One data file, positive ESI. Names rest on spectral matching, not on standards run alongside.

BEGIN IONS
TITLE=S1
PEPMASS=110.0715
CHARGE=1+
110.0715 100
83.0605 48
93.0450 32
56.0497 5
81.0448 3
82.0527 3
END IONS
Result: Ion formula C5H8N3+; adduct and structure open. May be an in-source fragment. tR 13.4 min. Energy setting: 40.
Peak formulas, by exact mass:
- m/z 56.0497 C3H6N+ loss of C2H2N2
- m/z 81.0448 C4H5N2+ loss of CH3N
- m/z 83.0605 C4H7N2+ loss of HCN
- m/z 93.0450 C5H5N2+ loss of NH3
- m/z 110.0715 C5H8N3+ precursor

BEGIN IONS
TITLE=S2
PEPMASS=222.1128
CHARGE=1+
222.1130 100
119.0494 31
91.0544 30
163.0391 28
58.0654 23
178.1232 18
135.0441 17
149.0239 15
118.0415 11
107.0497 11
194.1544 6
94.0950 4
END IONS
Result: Ion formula C12H16NO3+; adduct and structure open. tR 13.4 min. Energy setting: 40.
Peak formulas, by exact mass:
- m/z 58.0654 C3H8N+
- m/z 91.0544 C7H7+
- m/z 107.0497 C7H7O+
- m/z 118.0415 C8H6O+•
- m/z 119.0494 C8H7O+
- m/z 135.0441 C8H7O2+ loss of C4H9NO
- m/z 149.0239 C8H5O3+ loss of C4H11N
- m/z 163.0391 C9H7O3+ loss of C3H9N
- m/z 178.1232 C11H16NO+ loss of CO2
- m/z 222.1130 C12H16NO3+ precursor

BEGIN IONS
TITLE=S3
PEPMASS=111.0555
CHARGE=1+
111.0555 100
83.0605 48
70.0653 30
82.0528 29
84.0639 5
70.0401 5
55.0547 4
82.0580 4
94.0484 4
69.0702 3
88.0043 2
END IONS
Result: C5H7N2O+; most likely C5H6N2O as [M+H]+. No structure assigned. tR 13.4 min. Energy setting: 40.
Candidates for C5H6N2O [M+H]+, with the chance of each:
- Imidazole-4-acetaldehyde, O=CCc1c[nH]cn1: 0.19
- other: 0.81
Peak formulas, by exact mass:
- m/z 55.0547 C4H7+ loss of CN2O
- m/z 83.0605 C4H7N2+ loss of CO
- m/z 111.0555 C5H7N2O+ precursor

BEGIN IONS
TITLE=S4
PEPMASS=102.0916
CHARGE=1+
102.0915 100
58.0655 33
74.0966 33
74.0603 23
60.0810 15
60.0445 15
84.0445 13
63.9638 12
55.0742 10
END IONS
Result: Ion formula C5H12NO+; adduct and structure open. Likely class: Carboxylic acids and derivatives. May be an in-source fragment. tR 13.4 min. Energy setting: 40.
Peak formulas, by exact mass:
- m/z 58.0655 C3H8N+ loss of C2H4O
- m/z 60.0445 C2H6NO+ loss of C3H6
- m/z 60.0810 C3H10N+ loss of C2H2O
- m/z 74.0603 C3H8NO+ loss of C2H4
- m/z 74.0966 C4H12N+ loss of CO
- m/z 102.0915 C5H12NO+ precursor

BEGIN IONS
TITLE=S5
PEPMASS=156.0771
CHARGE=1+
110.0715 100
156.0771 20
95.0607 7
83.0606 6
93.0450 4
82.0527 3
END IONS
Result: histidine, C6H9N3O2, [M+H]+, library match (level 2). SMILES NC(Cc1cnc[nH]1)C(=O)O. Class: Organic acids and derivatives / Carboxylic acids and derivatives. tR 13.4 min. Energy setting: 40.
Peak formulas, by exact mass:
- m/z 83.0606 C4H7N2+ (piece *Cc1cnc[nH]1)
- m/z 93.0450 C5H5N2+ loss of CH5NO2
- m/z 95.0607 C5H7N2+ loss of CH3NO2
- m/z 110.0715 C5H8N3+ histidine immonium
- m/z 156.0771 C6H10N3O2+ precursor

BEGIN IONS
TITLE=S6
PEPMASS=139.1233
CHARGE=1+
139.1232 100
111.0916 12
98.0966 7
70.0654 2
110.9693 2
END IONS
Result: Ion formula C8H15N2+; adduct and structure open. tR 13.4 min. Energy setting: 40.
Peak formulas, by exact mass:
- m/z 70.0654 C4H8N+ loss of C4H7N
- m/z 98.0966 C6H12N+ loss of C2H3N
- m/z 111.0916 C6H11N2+ loss of C2H4
- m/z 139.1232 C8H15N2+ precursor

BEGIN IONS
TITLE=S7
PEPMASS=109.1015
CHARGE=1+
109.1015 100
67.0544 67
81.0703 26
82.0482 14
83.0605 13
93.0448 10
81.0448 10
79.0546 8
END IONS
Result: Ion formula C8H13+; adduct and structure open. tR 13.4 min. Energy setting: 40.
Peak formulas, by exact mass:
- m/z 67.0544 C5H7+ loss of C3H6
- m/z 79.0546 C6H7+ loss of C2H6
- m/z 81.0703 C6H9+ loss of C2H4
- m/z 109.1015 C8H13+ precursor

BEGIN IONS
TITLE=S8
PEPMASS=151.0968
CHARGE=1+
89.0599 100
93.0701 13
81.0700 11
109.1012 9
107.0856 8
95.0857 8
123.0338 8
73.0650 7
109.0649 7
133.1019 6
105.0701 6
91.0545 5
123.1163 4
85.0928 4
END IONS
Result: C6H15O4+; most likely C6H14O4 as [M+H]+. No structure assigned. Likely class: Organooxygen compounds. tR 13.4 min. Energy setting: 40.
Candidates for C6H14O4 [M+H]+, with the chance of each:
- Triethylene glycol, OCCOCCOCCO: 0.52
- other: 0.48
Peak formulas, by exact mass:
- m/z 73.0650 C4H9O+ loss of C2H6O3
- m/z 89.0599 C4H9O2+ loss of C2H6O2

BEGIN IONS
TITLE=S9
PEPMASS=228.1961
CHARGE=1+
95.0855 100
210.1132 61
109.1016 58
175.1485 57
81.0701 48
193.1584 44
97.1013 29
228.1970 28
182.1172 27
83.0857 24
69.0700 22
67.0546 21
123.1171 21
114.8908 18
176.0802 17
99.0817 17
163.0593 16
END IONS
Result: Ion formula C13H26NO2+; adduct and structure open. tR 13.5 min. Energy setting: 40.
Peak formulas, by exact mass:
- m/z 67.0546 C5H7+
- m/z 69.0700 C5H9+
- m/z 81.0701 C6H9+
- m/z 83.0857 C6H11+
- m/z 95.0855 C7H11+
- m/z 97.1013 C7H13+
- m/z 99.0817 C6H11O+
- m/z 109.1016 C8H13+
- m/z 123.1171 C9H15+
- m/z 175.1485 C13H19+ loss of 2 H2O + NH3
- m/z 193.1584 C13H21O+ loss of H2O + NH3
- m/z 228.1970 C13H26NO2+ precursor

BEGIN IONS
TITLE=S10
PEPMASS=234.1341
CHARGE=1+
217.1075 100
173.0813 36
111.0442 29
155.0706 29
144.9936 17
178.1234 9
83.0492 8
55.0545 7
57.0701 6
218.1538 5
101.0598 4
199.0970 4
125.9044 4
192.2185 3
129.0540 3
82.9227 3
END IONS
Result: Ion formula C10H20NO5+; adduct and structure open. tR 13.5 min. Energy setting: 40.
Peak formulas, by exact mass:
- m/z 55.0545 C4H7+
- m/z 57.0701 C4H9+
- m/z 83.0492 C5H7O+
- m/z 101.0598 C5H9O2+
- m/z 111.0442 C6H7O2+
- m/z 155.0706 C8H11O3+ loss of C2H9NO2
- m/z 173.0813 C8H13O4+ loss of C2H7NO
- m/z 199.0970 C10H15O4+ loss of H2O + NH3
- m/z 217.1075 C10H17O5+ loss of NH3

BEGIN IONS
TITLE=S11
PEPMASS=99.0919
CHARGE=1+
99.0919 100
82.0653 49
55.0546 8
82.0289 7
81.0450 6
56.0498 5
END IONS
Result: Ion formula C5H11N2+; adduct and structure open. Likely class: Organonitrogen compounds. tR 13.5 min. Energy setting: 40.
Candidates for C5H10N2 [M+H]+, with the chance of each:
- 5-aminopentanenitrile, N#CCCCCN: 0.44
- other: 0.56
Peak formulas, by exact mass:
- m/z 55.0546 C4H7+ loss of CH4N2
- m/z 56.0498 C3H6N+ loss of C2H5N
- m/z 82.0653 C5H8N+ loss of NH3
- m/z 99.0919 C5H11N2+ precursor

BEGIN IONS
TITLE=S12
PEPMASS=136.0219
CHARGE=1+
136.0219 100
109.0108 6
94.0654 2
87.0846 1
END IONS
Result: Ion formula C7H6NS+; adduct and structure open. Likely class: Benzothiazoles. tR 13.5 min. Energy setting: 40.
Peak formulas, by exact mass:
- m/z 109.0108 C6H5S+ loss of HCN
- m/z 136.0219 C7H6NS+ precursor

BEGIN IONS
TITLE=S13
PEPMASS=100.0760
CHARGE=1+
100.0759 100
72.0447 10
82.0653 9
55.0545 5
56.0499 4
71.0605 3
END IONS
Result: Ion formula C5H10NO+; adduct and structure open. tR 13.5 min. Energy setting: 40.
Peak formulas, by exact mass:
- m/z 55.0545 C4H7+ loss of CH3NO
- m/z 56.0499 C3H6N+ loss of C2H4O
- m/z 72.0447 C3H6NO+ loss of C2H4
- m/z 82.0653 C5H8N+ loss of H2O
- m/z 100.0759 C5H10NO+ precursor

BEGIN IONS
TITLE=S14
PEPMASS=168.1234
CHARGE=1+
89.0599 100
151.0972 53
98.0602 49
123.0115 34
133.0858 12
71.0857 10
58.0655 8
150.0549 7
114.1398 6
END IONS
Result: Ion formula C6H18NO4+; adduct and structure open. Likely class: Organooxygen compounds. tR 13.5 min. Energy setting: 40.
Peak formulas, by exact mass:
- m/z 71.0857 C5H11+ loss of CH7NO4
- m/z 89.0599 C4H9O2+ loss of C2H9NO2
- m/z 133.0858 C6H13O3+ loss of H2O + NH3
- m/z 151.0972 C6H15O4+ loss of NH3

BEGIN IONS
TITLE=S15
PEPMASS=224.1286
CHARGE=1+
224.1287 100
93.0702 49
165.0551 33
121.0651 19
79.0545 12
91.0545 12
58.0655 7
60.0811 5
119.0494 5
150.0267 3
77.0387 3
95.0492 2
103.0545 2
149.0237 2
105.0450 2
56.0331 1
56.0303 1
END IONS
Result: Ion formula C12H18NO3+; adduct and structure open. tR 13.5 min. Energy setting: 40.
Candidates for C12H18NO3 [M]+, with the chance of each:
- tyrosine betaine, C[N+](C)(C)C(Cc1ccc(O)cc1)C(=O)O: 0.10
- C[N+](C)(C)CC(OC(=O)O)c1ccccc1 (in silico): 0.05
- other: 0.85
Peak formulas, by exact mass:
- m/z 58.0655 C3H8N+
- m/z 60.0811 C3H10N+
- m/z 77.0387 C6H5+
- m/z 79.0545 C6H7+
- m/z 91.0545 C7H7+
- m/z 93.0702 C7H9+
- m/z 95.0492 C6H7O+
- m/z 119.0494 C8H7O+
- m/z 121.0651 C8H9O+
- m/z 165.0551 C9H9O3+ loss of C3H9N
- m/z 224.1287 C12H18NO3+ precursor

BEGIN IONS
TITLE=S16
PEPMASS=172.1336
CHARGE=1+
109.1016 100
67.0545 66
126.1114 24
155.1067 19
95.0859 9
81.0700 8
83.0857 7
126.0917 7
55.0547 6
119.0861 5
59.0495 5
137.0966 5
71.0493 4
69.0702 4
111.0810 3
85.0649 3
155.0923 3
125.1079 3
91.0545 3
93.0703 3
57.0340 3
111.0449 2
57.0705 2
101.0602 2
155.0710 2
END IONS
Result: Ion formula C9H18NO2+; adduct and structure open. tR 13.5 min. Energy setting: 40.
Peak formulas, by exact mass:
- m/z 55.0547 C4H7+
- m/z 59.0495 C3H7O+
- m/z 67.0545 C5H7+
- m/z 81.0700 C6H9+ loss of C3H9NO2
- m/z 83.0857 C6H11+ loss of C3H7NO2
- m/z 95.0859 C7H11+ loss of C2H7NO2
- m/z 109.1016 C8H13+ loss of CH5NO2
- m/z 119.0861 C9H11+ loss of 2 H2O + NH3
- m/z 137.0966 C9H13O+ loss of H2O + NH3
- m/z 155.1067 C9H15O2+ loss of NH3

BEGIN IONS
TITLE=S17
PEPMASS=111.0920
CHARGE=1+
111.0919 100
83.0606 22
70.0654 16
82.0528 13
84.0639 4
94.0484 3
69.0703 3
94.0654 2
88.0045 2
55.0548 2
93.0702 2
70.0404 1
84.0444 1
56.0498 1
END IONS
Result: Ion formula C6H11N2+; adduct and structure open. tR 13.5 min. Energy setting: 40.
Peak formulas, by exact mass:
- m/z 55.0548 C4H7+ loss of C2H4N2
- m/z 56.0498 C3H6N+ loss of C3H5N
- m/z 69.0703 C5H9+ loss of CH2N2
- m/z 70.0654 C4H8N+ loss of C2H3N
- m/z 83.0606 C4H7N2+ loss of C2H4
- m/z 94.0654 C6H8N+ loss of NH3
- m/z 111.0919 C6H11N2+ precursor

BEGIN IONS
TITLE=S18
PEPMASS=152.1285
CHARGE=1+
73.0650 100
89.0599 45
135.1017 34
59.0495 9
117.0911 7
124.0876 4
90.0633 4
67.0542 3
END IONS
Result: C6H18NO3+; most likely C6H14O3 as [M+NH4]+. No structure assigned. Likely class: Organooxygen compounds. tR 13.6 min. Energy setting: 40.
Candidates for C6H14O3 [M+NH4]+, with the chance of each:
- 2-(2-Ethoxyethoxy)ethanol, CCOCCOCCO: 0.60
- other: 0.40
Peak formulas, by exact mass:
- m/z 59.0495 C3H7O+ loss of C3H11NO2
- m/z 73.0650 C4H9O+ loss of C2H9NO2
- m/z 89.0599 C4H9O2+ loss of C2H9NO
- m/z 117.0911 C6H13O2+ loss of H2O + NH3
- m/z 135.1017 C6H15O3+ loss of NH3

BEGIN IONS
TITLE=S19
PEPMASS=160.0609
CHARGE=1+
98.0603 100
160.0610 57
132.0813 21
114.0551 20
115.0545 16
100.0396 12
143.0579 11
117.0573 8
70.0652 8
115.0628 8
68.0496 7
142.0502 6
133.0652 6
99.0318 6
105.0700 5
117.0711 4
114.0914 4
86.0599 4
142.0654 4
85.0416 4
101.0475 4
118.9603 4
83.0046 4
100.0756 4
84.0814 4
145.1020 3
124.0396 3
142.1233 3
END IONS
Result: Ion formula C6H10NO4+; adduct and structure open. tR 13.6 min. Energy setting: 40.
Peak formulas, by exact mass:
- m/z 68.0496 C4H6N+ loss of C2H4O4
- m/z 70.0652 C4H8N+ loss of C2H2O4
- m/z 86.0599 C4H8NO+ loss of C2H2O3
- m/z 98.0603 C5H8NO+ loss of CH2O3
- m/z 100.0396 C4H6NO2+ loss of C2H4O2
- m/z 114.0551 C5H8NO2+ loss of CH2O2
- m/z 142.0502 C6H8NO3+ loss of H2O
- m/z 160.0610 C6H10NO4+ precursor

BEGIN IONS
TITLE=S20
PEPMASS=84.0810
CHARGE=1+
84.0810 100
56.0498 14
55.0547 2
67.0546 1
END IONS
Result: Ion formula C5H10N+; adduct and structure open. tR 13.6 min. Energy setting: 40.
Candidates, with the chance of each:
- Prolinol, OCC1CCCN1 as [M+H-H2O]+: 0.08
- piperidin-3-ol, OC1CCCNC1 as [M+H-H2O]+: 0.08
- Tetrahydropyridine, C1=CNCCC1 as [M+H]+: 0.05
- other: 0.79
Peak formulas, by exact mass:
- m/z 55.0547 C4H7+ loss of CH3N
- m/z 56.0498 C3H6N+ loss of C2H4
- m/z 67.0546 C5H7+ loss of NH3
- m/z 84.0810 C5H10N+ precursor

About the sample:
Instrument: Thermo Q Exactive HF-X Orbitrap
Sample: run type: pooled QC; method: positive ion data-dependent MS/MS; chromatography: HILIC; SeQuant ZIC- pHILIC (150 x 2.1mm,5um); material: Blood (serum)
Dataset: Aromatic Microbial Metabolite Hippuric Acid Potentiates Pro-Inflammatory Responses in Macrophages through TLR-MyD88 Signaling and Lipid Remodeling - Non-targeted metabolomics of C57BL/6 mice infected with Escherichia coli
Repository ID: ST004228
